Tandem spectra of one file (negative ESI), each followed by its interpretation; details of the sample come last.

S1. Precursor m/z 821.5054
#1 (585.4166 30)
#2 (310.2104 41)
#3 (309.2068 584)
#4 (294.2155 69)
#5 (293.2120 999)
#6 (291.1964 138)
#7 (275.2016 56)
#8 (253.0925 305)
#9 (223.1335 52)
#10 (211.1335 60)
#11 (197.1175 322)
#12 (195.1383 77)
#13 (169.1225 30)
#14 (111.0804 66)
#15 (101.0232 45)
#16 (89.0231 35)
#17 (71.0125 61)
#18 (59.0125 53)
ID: Unassigned. Energy setting: 27.5.

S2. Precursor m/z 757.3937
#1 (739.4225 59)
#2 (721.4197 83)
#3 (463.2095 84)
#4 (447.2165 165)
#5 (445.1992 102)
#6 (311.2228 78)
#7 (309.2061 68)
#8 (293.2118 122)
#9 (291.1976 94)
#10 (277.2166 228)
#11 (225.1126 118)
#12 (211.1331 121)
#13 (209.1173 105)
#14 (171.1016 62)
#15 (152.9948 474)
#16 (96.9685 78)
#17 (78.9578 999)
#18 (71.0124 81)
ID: Not annotated. Energy setting: 27.5.

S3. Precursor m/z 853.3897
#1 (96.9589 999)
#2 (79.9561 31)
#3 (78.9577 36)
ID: No annotation. Energy setting: 27.5.

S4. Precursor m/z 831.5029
#1 (831.5016 999) [C43H76O13P- (precursor)]
#2 (553.2786 78) [C25H46O11P-]
#3 (391.2259 89) [C19H36O6P-]
#4 (297.0362 21)
#5 (278.2196 26)
#6 (277.2171 357) [C18H29O2-]
#7 (259.0219 26) [C6H12O9P-]
#8 (256.2360 35)
#9 (255.2326 596) [C16H31O2-]
#10 (241.0114 333) [C6H10O8P-]
#11 (223.0005 64) [C6H8O7P-]
#12 (217.0024 29)
#13 (192.9580 37)
#14 (152.9949 192) [C3H6O5P-]
#15 (96.9683 141)
#16 (80.9639 21)
#17 (78.9577 626)
#18 (59.0124 27)
ID: phosphatidylinositol; PI 16:0_18:3; C43H77O13P; [M-H]-. Energy setting: 27.5.

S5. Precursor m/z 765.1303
#1 (447.0925 516) [C21H19O11-]
#2 (317.0298 999) [C15H9O8-]
#3 (301.0346 263) [C15H9O7-]
#4 (300.0272 338) [C15H8O7-•]
#5 (299.0199 165)
#6 (271.0250 203)
#7 (255.0296 186)
#8 (227.0347 108) [C13H7O4-]
#9 (208.0007 88)
#10 (206.9928 240)
#11 (190.9979 253)
#12 (178.9977 391)
#13 (163.0026 360)
#14 (153.0184 143) [C7H5O4-]
#15 (152.0103 91)
#16 (151.0028 400)
#17 (109.0283 389)
#18 (107.0127 92)
ID: Ion formula C36H29O19-; adduct and structure open. Energy setting: 27.5.

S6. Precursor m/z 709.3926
#1 (709.3916 999) [C34H62O13P- (precursor)]
#2 (691.3773 131)
#3 (473.1790 658) [C18H34O12P-]
#4 (455.1695 170) [C18H32O11P-]
#5 (278.2201 65)
#6 (277.2173 105) [C18H29O2-]
#7 (255.2326 75) [C16H31O2-]
#8 (253.2167 185) [C16H29O2-]
#9 (227.1293 110) [C12H19O4-]
#10 (212.1362 74)
#11 (211.1335 126) [C12H19O3-]
#12 (209.1177 846) [C12H17O3-]
#13 (201.1124 756) [C10H17O4-]
#14 (171.0052 92)
#15 (152.9948 759)
#16 (96.9683 73)
#17 (83.0487 66)
#18 (78.9577 581)
ID: Ion formula C34H62O13P-; adduct and structure open. Energy setting: 27.5.

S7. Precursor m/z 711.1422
#1 (668.1545 60)
#2 (667.1516 393) [C29H31O18-]
#3 (505.0983 305) [C23H21O13-]
#4 (463.0871 82) [C21H19O12-]
#5 (301.0342 456)
#6 (300.0272 999) [C15H8O7-•]
#7 (272.0273 48)
#8 (271.0245 568)
#9 (255.0294 289)
#10 (254.0218 35)
#11 (243.0291 107) [C13H7O5-]
#12 (227.0346 54) [C13H7O4-]
#13 (178.9976 88)
#14 (151.0028 120)
#15 (125.0232 51)
#16 (89.0231 49)
#17 (71.0124 38)
#18 (59.0124 44)
ID: Ion C30H31O20-, likely [M-H]- of C30H32O20; structure open. Energy setting: 27.5.
Structure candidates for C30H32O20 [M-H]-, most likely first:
  O=C(O)CC(=O)OCC1OC(Oc2c(-c3ccc(OC4OC(CO)C(O)C(O)C4O)c(O)c3)oc3cc(O)cc(O)c3c2=O)C(O)C(O)C1O, p=0.12
  O=C(O)CC(=O)OCC1OC(Oc2cc(-c3oc4cc(O)cc(O)c4c(=O)c3OC3OC(CO)C(O)C(O)C3O)ccc2O)C(O)C(O)C1O (in silico), p=0.06
  other, p=0.82

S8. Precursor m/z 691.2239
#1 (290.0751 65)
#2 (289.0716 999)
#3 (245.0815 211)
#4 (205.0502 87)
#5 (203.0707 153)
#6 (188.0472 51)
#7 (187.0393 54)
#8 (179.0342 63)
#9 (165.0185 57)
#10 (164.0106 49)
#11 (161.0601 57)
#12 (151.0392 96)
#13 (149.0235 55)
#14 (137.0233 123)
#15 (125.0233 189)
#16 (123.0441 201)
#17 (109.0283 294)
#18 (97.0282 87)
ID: Unknown. Energy setting: 27.5.

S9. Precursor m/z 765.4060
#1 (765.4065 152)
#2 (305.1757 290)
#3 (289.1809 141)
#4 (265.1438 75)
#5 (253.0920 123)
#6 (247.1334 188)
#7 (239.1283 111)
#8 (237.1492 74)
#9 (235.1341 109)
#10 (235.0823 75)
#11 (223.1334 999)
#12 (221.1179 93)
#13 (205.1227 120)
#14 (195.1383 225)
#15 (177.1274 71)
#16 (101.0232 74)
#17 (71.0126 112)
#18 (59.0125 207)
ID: Unknown. Energy setting: 27.5.

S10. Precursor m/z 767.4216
#1 (749.4116 109) [C40H61O13-]
#2 (543.2807 194) [C27H43O11-]
#3 (325.2020 360) [C18H29O5-]
#4 (307.1915 709) [C18H27O4-]
#5 (289.1807 146) [C18H25O3-]
#6 (253.0923 170) [C9H17O8-]
#7 (223.1334 999) [C13H19O3-]
#8 (212.1368 103)
#9 (211.1333 204) [C12H19O3-]
#10 (209.1176 532) [C12H17O3-]
#11 (205.1226 105) [C13H17O2-]
#12 (197.1179 91) [C11H17O3-]
#13 (195.1385 113) [C12H19O2-]
#14 (171.1018 267) [C9H15O3-]
#15 (153.0912 188) [C9H13O2-]
#16 (71.0125 119)
#17 (61.9870 227)
#18 (59.0125 124)
ID: Ion formula C40H63O14-; adduct and structure open. Energy setting: 27.5.

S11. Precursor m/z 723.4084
#1 (723.4091 511) [C35H64O13P- (precursor)]
#2 (691.3807 46)
#3 (488.1985 50)
#4 (487.1948 659) [C19H36O12P-]
#5 (455.1684 80) [C18H32O11P-]
#6 (437.1574 38)
#7 (277.2181 41) [C18H29O2-]
#8 (253.2169 181) [C16H29O2-]
#9 (227.1281 129) [C12H19O4-]
#10 (227.0320 48) [C6H12O7P-]
#11 (210.1212 47)
#12 (209.1176 999) [C12H17O3-]
#13 (171.0052 45)
#14 (165.1279 36)
#15 (163.1116 54)
#16 (152.9948 412)
#17 (83.0489 70)
#18 (78.9577 362)
ID: Ion C35H64O13P-, likely [M-H]- of C35H65O13P; structure open. Energy setting: 27.5.

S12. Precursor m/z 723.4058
#1 (723.4103 548) [C35H64O13P- (precursor)]
#2 (691.3840 54) [C34H60O12P-]
#3 (488.1990 50)
#4 (487.1949 643) [C19H36O12P-]
#5 (455.1687 80) [C18H32O11P-]
#6 (278.2205 48)
#7 (277.2170 294) [C18H29O2-]
#8 (253.2167 181) [C16H29O2-]
#9 (227.1282 202) [C12H19O4-]
#10 (210.1211 60)
#11 (209.1177 999) [C12H17O3-]
#12 (207.1025 51) [C12H15O3-]
#13 (171.0053 59)
#14 (165.1273 45)
#15 (163.1118 68)
#16 (152.9948 486)
#17 (83.0490 82)
#18 (78.9577 415)
ID: Ion C35H64O13P-, likely [M-H]- of C35H65O13P; structure open. Energy setting: 27.5.

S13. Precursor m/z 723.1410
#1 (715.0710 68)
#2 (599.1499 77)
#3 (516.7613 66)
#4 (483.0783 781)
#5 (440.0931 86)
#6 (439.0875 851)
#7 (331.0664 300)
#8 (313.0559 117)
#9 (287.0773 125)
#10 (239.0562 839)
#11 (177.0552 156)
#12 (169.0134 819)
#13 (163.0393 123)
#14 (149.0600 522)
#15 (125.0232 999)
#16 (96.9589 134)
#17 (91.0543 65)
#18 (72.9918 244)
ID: Level 4: C23H33FN4O19 | [M+Cl]-. Energy setting: 27.5.

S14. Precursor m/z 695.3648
#1 (636.3459 167)
#2 (635.3432 999) [C34H51O11-]
#3 (617.3333 57) [C34H49O10-]
#4 (417.2653 193) [C25H37O5-]
#5 (400.2592 45)
#6 (399.2539 404) [C25H35O4-]
#7 (381.2447 121)
#8 (371.2598 58) [C24H35O3-]
#9 (355.2625 81)
#10 (327.2691 51) [C23H35O-]
#11 (171.1018 43) [C9H15O3-]
#12 (113.0235 56) [C5H5O3-]
#13 (101.0233 114)
#14 (89.0234 75)
#15 (87.0076 64)
#16 (85.0282 43)
#17 (71.0126 181)
#18 (59.0125 581)
ID: Ion formula C36H55O13-; adduct and structure open. Energy setting: 27.5.

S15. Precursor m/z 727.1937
#1 (727.1981 168) [C28H30F3N8O12- (precursor)]
#2 (387.0930 170)
#3 (303.0716 168)
#4 (217.0345 190)
#5 (199.0239 407)
#6 (175.0239 508)
#7 (139.0026 174)
#8 (127.0388 184) [C4H5N3O2-•]
#9 (113.0232 302) [C3H3N3O2-•]
#10 (111.0074 139) [C3HN3O2-•]
#11 (109.0282 143) [C4H3N3O-•]
#12 (97.0282 349) [C3H3N3O-•]
#13 (95.0127 249) [C3HN3O-•]
#14 (87.0075 999)
#15 (85.0282 762)
#16 (73.0282 145)
#17 (71.0125 189)
#18 (59.0125 369)
ID: Ion C28H30F3N8O12-; neutral C28H31F3N8O12, RDBE 16; structure open. Energy setting: 27.5.

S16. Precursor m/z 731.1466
#1 (731.1444 210) [C33H31O19- (precursor)]
#2 (586.0923 89)
#3 (585.0879 727) [C27H21O15-]
#4 (448.0960 60)
#5 (447.0930 530) [C21H19O11-]
#6 (302.0384 67)
#7 (301.0349 999) [C15H9O7-]
#8 (300.0272 486) [C15H8O7-•]
#9 (283.0460 584) [C12H11O8-]
#10 (271.0246 222)
#11 (255.0293 108)
#12 (178.9977 168)
#13 (169.0133 361)
#14 (151.0026 413)
#15 (125.0233 321)
#16 (123.0075 78)
#17 (121.0285 82)
#18 (107.0126 127)
ID: Ion C33H31O19-, likely [M-H]- of C33H32O19; structure open. Energy setting: 27.5.

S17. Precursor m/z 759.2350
#1 (759.2363 106) [C33H43O20- (precursor)]
#2 (639.1928 202) [C29H35O16-]
#3 (621.1830 138) [C29H33O15-]
#4 (579.1702 194)
#5 (550.1652 80)
#6 (549.1614 836) [C26H29O13-]
#7 (520.1514 96)
#8 (519.1502 999) [C25H27O12-]
#9 (477.1402 116) [C23H25O11-]
#10 (239.0556 70) [C11H11O6-]
#11 (209.0446 197) [C10H9O5-]
#12 (179.0343 95) [C9H7O4-]
#13 (167.0338 176)
#14 (139.0390 65)
#15 (137.0234 85)
#16 (125.0231 109)
#17 (123.0441 118)
#18 (119.0490 151)
ID: Ion C33H43O20-, likely [M-H]- of C33H44O20; structure open. Energy setting: 27.5.

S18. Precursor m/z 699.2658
#1 (519.2026 333) [C30H31O8-]
#2 (507.2019 456) [C29H31O8-]
#3 (490.1965 113)
#4 (489.1918 999) [C29H29O7-]
#5 (478.1951 88)
#6 (477.1913 744) [C28H29O7-]
#7 (459.1858 81)
#8 (447.1821 85) [C27H27O6-]
#9 (281.0817 225) [C17H13O4-]
#10 (269.0818 200) [C16H13O4-]
#11 (267.0659 160) [C16H11O4-]
#12 (177.0546 82)
#13 (175.0757 154) [C11H11O2-]
#14 (161.0599 104) [C10H9O2-]
#15 (160.0520 198) [C10H8O2-•]
#16 (159.0441 104)
#17 (96.9590 80)
#18 (88.9868 245)
ID: Ion C36H43O14-, likely [M-H]- of C36H44O14; structure open. Energy setting: 27.5.

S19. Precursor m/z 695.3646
#1 (636.3459 158)
#2 (635.3430 999) [C34H51O11-]
#3 (617.3354 65)
#4 (417.2640 230) [C25H37O5-]
#5 (399.2534 384) [C25H35O4-]
#6 (381.2430 87) [C25H33O3-]
#7 (371.2602 46) [C24H35O3-]
#8 (355.2637 79) [C24H35O2-]
#9 (291.1976 38)
#10 (235.0806 81)
#11 (211.1335 71) [C12H19O3-]
#12 (113.0231 65)
#13 (101.0233 100)
#14 (89.0230 49)
#15 (87.0074 64)
#16 (73.0282 36)
#17 (71.0126 130)
#18 (59.0125 524)
ID: Ion formula C36H55O13-; adduct and structure open. Energy setting: 27.5.

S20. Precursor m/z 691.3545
#1 (691.3517 213) [C33H55O15- (precursor)]
#2 (674.3508 114) [C33H54O14-•]
#3 (673.3435 602) [C33H53O14-]
#4 (647.3285 345) [C31H51O14-]
#5 (253.0934 99) [C9H17O8-]
#6 (227.1284 175) [C12H19O4-]
#7 (211.1333 92) [C12H19O3-]
#8 (209.1176 681) [C12H17O3-]
#9 (201.1126 427) [C10H17O4-]
#10 (185.1176 74) [C10H17O3-]
#11 (183.1382 999) [C11H19O2-]
#12 (171.1017 95)
#13 (165.1274 78)
#14 (125.0235 83) [C6H5O3-]
#15 (96.9590 124)
#16 (88.9867 96)
#17 (71.0126 153)
#18 (59.0124 108)
ID: Ion C33H55O15-, likely [M-H]- of C33H56O15; structure open. Energy setting: 27.5.

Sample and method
Organism listed for the study: Cheniella glauca
Mass spectrometer: Q Exactive
Dataset: Reference metabolome of Cheniella glauca, several tissues, redundant spectra removed
